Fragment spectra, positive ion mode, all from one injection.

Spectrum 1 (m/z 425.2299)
425.2295 100 precursor
365.2086 47 C22H30NaO3+ (loss of C2H4O2)
177.0523 42 C8H10NaO3+
271.1671 21 C16H24NaO2+
81.0700 8 C6H9+
366.2116 7
83.0104 6 C2H4NaO2+
95.0856 5 C7H11+
69.0700 5 C5H9+
407.2976 5
109.1012 3 C8H13+
97.0285 3 C5H5O2+
276.0870 3
107.0856 3 C8H11+
272.1704 3
173.0964 3 C12H13O+
83.0856 3 C6H11+
178.0556 2
133.1012 2 C10H13+
105.0700 2 C8H9+
123.1170 2 C9H15+
121.1014 2 C9H13+
119.0857 2 C9H11+
135.1170 2 C10H15+
93.0699 2 C7H9+
161.1325 2 C12H17+
320.2586 2
218.0788 2
Result: Likely formula C24H34O5 ([M+Na]+, ion C24H34NaO5+). RT = 6.5 min

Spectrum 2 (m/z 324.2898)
62.0603 100 C2H8NO+
307.2630 37 C20H35O2+ (loss of NH3)
324.2896 34 precursor
95.0856 13 C7H11+
81.0700 12 C6H9+
67.0544 8 C5H7+
109.1013 6 C8H13+
69.0700 5 C5H9+
308.2665 5
83.0856 4
123.1169 4
93.0700 3
121.1012 2
107.0856 2
55.0546 2
306.2796 2
97.1013 2
135.1168 2
79.0542 2
133.1014 1
63.0637 1
137.1326 1
263.2368 1
119.0858 1
149.1324 1
147.1167 1
245.2269 1
57.0702 1
Result: The ion is C20H38NO2+. Likely class: Organonitrogen compounds. RT = 6.6 min

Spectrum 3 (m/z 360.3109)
342.3003 100 C20H40NO3+ (loss of H2O)
282.2792 84 C18H36NO+ (loss of C2H6O3)
60.0447 81 C2H6NO+
264.2687 53 C18H34N+ (loss of C2H8O4)
301.1436 35
324.2897 27 C20H38NO2+ (loss of 2 H2O)
109.1013 23 C8H13+
102.0550 20 C4H8NO2+
265.2505 20
81.0699 17 C6H9+
107.0856 15 C8H11+
189.1639 14
95.0856 14 C7H11+
343.3030 13
121.1013 13 C9H13+
300.2897 13 C18H38NO2+ (loss of C2H4O2)
153.0183 12
155.0340 11
69.0700 11 C5H9+
343.2265 11
123.0441 10
311.2006 10
133.1013 10
93.0700 9 C7H9+
135.1169 9 C10H15+
283.2830 9
360.3110 9 precursor
86.0601 8 C4H8NO+
Result: [M+H]+ of C20H41NO4. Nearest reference: Cer 20:0;O3; the fit is partial. Compound class: ceramide. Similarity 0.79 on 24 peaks. RT = 6.6 min

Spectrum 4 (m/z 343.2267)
109.1012 100 C8H13+
343.2263 34 precursor
95.0492 20 C6H7O+
123.0441 17 C7H7O2+
60.0447 17
155.0703 15 C8H11O3+
67.0544 15 C5H7+
88.0758 12
147.1169 11 C11H15+
187.1482 11 C14H19+
189.1639 11 C14H21+
145.1012 11 C11H13+
261.1486 10 C16H21O3+ (loss of C6H10)
107.0856 10 C8H11+
311.2007 9 C21H27O2+ (loss of CH4O)
293.1901 9 C21H25O+ (loss of CH6O2)
325.2159 8 C22H29O2+ (loss of H2O)
300.2898 8
282.2792 8
133.1012 8 C10H13+
81.0700 7 C6H9+
235.1327 7 C14H19O3+
287.1643 6 C18H23O3+ (loss of C4H8)
119.0856 6 C9H11+
283.2057 6 C20H27O+ (loss of C2H4O2)
157.1012 5 C12H13+
95.0856 5 C7H11+
110.1046 5
Result: The ion is C22H31O3+. Likely class: Prenol lipids. RT = 6.6 min

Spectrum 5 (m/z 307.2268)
137.0598 100 C8H9O2+
99.0441 76 C5H7O2+
307.2264 66 precursor
165.1275 57 C11H17O+
109.0648 55 C7H9O+
81.0699 31 C6H9+
83.0855 25 C6H11+
95.0492 21 C6H7O+
275.2006 20 C18H27O2+ (loss of CH4O)
288.1676 19
81.0335 19 C5H5O+
95.0856 16 C7H11+
67.0544 16 C5H7+
107.0856 13 C8H11+
147.1170 12 C11H15+
93.0699 12 C7H9+
69.0700 12 C5H9+
79.0543 11 C6H7+
55.0546 11 C4H7+
181.0495 11
105.0699 10 C8H9+
149.1325 9 C11H17+
119.0856 9 C9H11+
289.1729 7
83.0492 6 C5H7O+
109.1013 6 C8H13+
121.1012 6 C9H13+
145.1013 6 C11H13+
Result: The ion is C19H31O3+. RT = 6.6 min

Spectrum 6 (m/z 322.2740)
62.0603 100 C2H8NO+
179.1431 58 C12H19O+
322.2756 22 precursor
95.0856 20 C7H11+
123.0805 20 C8H11O+
265.1799 18
81.0700 17 C6H9+
180.1465 16
69.0700 12 C5H9+
263.2370 12 C18H31O+ (loss of C2H5NO)
121.1012 11 C9H13+
109.1012 11 C8H13+
97.1012 11 C7H13+
93.0699 11 C7H9+
83.0856 10 C6H11+
107.0856 10 C8H11+
261.2216 9 C18H29O+ (loss of C2H7NO)
67.0544 9 C5H7+
266.1837 9
245.2266 9 C18H29+ (loss of C2H7NO2)
135.1168 8 C10H15+
149.1325 7 C11H17+
71.0856 7 C5H11+
147.1169 7 C11H15+
123.1168 7 C9H15+
133.1012 6 C10H13+
304.1631 6
111.1169 6 C8H15+
Result: [M+H]+ of NAE 18:3, C20H35NO2 (rule-based lipid annotation). Double-bond position and branching are not determined. RT = 6.6 min

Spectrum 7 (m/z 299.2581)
97.1013 100 C7H13+
83.0856 94 C6H11+
69.0700 88 C5H9+
95.0856 64 C7H11+
81.0700 62 C6H9+
263.2371 50 C18H31O+ (loss of 2 H2O)
111.1169 47 C8H15+
245.2266 43 C18H29+ (loss of 3 H2O)
109.1013 42 C8H13+
55.0546 35 C4H7+
57.0702 33 C4H9+
121.1013 31 C9H13+
135.1170 27 C10H15+
67.0544 27 C5H7+
149.1325 26 C11H17+
281.2479 26 C18H33O2+ (loss of H2O)
133.1013 25 C10H13+
107.0856 25 C8H11+
123.1169 23 C9H15+
163.1483 22 C12H19+
71.0856 22 C5H11+
161.1326 21 C12H17+
147.1170 20 C11H15+
93.0700 18 C7H9+
119.0857 15 C9H11+
175.1481 15
97.0650 14 C6H9O+
125.1327 14 C9H17+
Result: The ion is C18H35O3+. RT = 6.7 min

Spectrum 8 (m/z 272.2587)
62.0603 100 C2H8NO+
272.2586 22 precursor
125.0234 22
255.2319 12 C16H31O2+ (loss of NH3)
57.0702 7 C4H9+
165.0548 7
95.0856 6 C7H11+
133.1013 6 C10H13+
71.0857 6 C5H11+
166.0626 5
107.0857 5 C8H11+
191.0704 4
254.2478 4
85.1013 3
81.0700 3
179.0705 3
192.0782 3
109.1013 3
137.0599 2
255.0652 2
153.0548 2
69.0700 2
67.0544 2
109.0649 2
254.1990 2
97.1013 2
79.0543 2
105.0700 1
Result: NAE 14:0, C16H33NO2, [M+H]+; N-acylethanolamine by its class-specific fragments. RT = 6.7 min

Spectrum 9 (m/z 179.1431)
179.1431 100 precursor
81.0700 49 C6H9+ (loss of C6H10O)
95.0856 46 C7H11+ (loss of C5H8O)
67.0544 38 C5H7+
120.0445 35
79.0543 30 C6H7+
161.1326 25 C12H17+ (loss of H2O)
119.0856 25 C9H11+ (loss of C3H8O)
91.0543 24 C7H7+ (loss of C5H12O)
93.0700 24 C7H9+ (loss of C5H10O)
133.1013 22 C10H13+ (loss of C2H6O)
97.0649 21 C6H9O+ (loss of C6H10)
83.0492 17 C5H7O+ (loss of C7H12)
105.0700 17 C8H9+ (loss of C4H10O)
83.0856 13 C6H11+ (loss of C6H8O)
113.0962 10 C7H13O+ (loss of C5H6)
149.0598 10
138.0551 10
55.0546 9 C4H7+
109.1013 9 C8H13+ (loss of C4H6O)
107.0856 8 C8H11+ (loss of C4H8O)
81.0336 8 C5H5O+ (loss of C7H14)
135.1169 8 C10H15+ (loss of C2H4O)
69.0700 7 C5H9+
119.0493 7
133.0649 7
111.0805 7 C7H11O+ (loss of C5H8)
121.1013 6 C9H13+ (loss of C3H6O)
Result: The ion is C12H19O+. RT = 6.7 min

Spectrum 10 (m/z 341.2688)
83.0856 100 C6H11+
69.0700 99 C5H9+
97.1013 89 C7H13+
95.0856 64 C7H11+
81.0700 60 C6H9+
109.1013 44 C8H13+
111.1169 39 C8H15+
55.0546 36 C4H7+
341.2676 36 precursor
57.0703 33 C4H9+
133.1013 30 C10H13+
245.2265 30 C18H29+ (loss of C2H8O4)
147.1170 28 C11H15+
263.2372 26 C18H31O+ (loss of C2H6O3)
67.0544 26 C5H7+
121.1013 24 C9H13+
123.1169 24 C9H15+
161.1327 23 C12H17+
119.0856 23 C9H11+
107.0856 21 C8H11+
93.0700 21 C7H9+
71.0857 21 C5H11+
135.1170 20 C10H15+
151.1120 18 C10H15O+
149.1327 16 C11H17+
175.1481 15 C13H19+
163.1482 15 C12H19+
105.0700 15 C8H9+
Result: The ion is C20H37O4+. Likely class: Fatty Acyls. RT = 6.7 min

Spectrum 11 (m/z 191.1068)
191.1066 100 precursor
135.0805 50 C9H11O+ (loss of C3H4O)
174.0550 34
125.0234 15
107.0492 8 C7H7O+ (loss of C5H8O)
160.0520 7
147.0804 5 C10H11O+ (loss of C2H4O)
131.0493 4 C9H7O+ (loss of C3H8O)
132.0571 4
151.0392 4
167.9772 3
149.0598 3 C9H9O2+ (loss of C3H6)
136.0837 3
163.0753 3 C10H11O2+ (loss of C2H4)
121.0649 2 C8H9O+ (loss of C4H6O)
57.0338 2 C3H5O+
139.9822 2
145.1012 2 C11H13+ (loss of CH2O2)
173.0960 2
177.0547 2
150.0547 2
91.0542 2
145.0648 2
69.0337 2
149.0961 2
131.0856 2
103.0541 2
105.0337 2
Result: The ion is C12H15O2+. RT = 6.7 min

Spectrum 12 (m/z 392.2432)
149.0235 100 C8H5O3+
165.0548 40 C9H9O3+
287.1644 31 C18H23O3+
71.0857 16 C5H11+
167.0340 13 C8H7O4+
57.0703 12 C4H9+
150.0269 12
81.0700 10 C6H9+
95.0856 8 C7H11+
123.0441 7 C7H7O2+
109.1013 7 C8H13+
232.1091 7
135.1169 7 C10H15+
351.1491 6
231.1018 6 C14H15O3+
107.0856 6 C8H11+
133.1012 5 C10H13+
139.0392 5 C7H7O3+
69.0701 5 C5H9+
251.2008 5 C16H27O2+
93.0700 5 C7H9+
121.1013 4 C9H13+
191.1794 4
373.2380 4
205.0864 4
141.0548 3
288.1676 3
67.0544 3
Result: Likely formula C22H30O5 ([M+NH4]+, ion C22H34NO5+). RT = 6.7 min

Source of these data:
Organism or sample type: Alternaria
MS platform: Q Exactive
Study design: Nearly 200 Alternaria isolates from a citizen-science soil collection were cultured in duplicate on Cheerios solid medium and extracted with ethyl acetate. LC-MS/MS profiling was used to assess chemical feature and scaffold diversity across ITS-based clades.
Extract: ethyl acetate
Time: 3 weeks
Material: fungal culture extract
Method: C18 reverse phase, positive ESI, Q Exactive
Dataset: Chemical and Genetic Fungal Diversity
Accession: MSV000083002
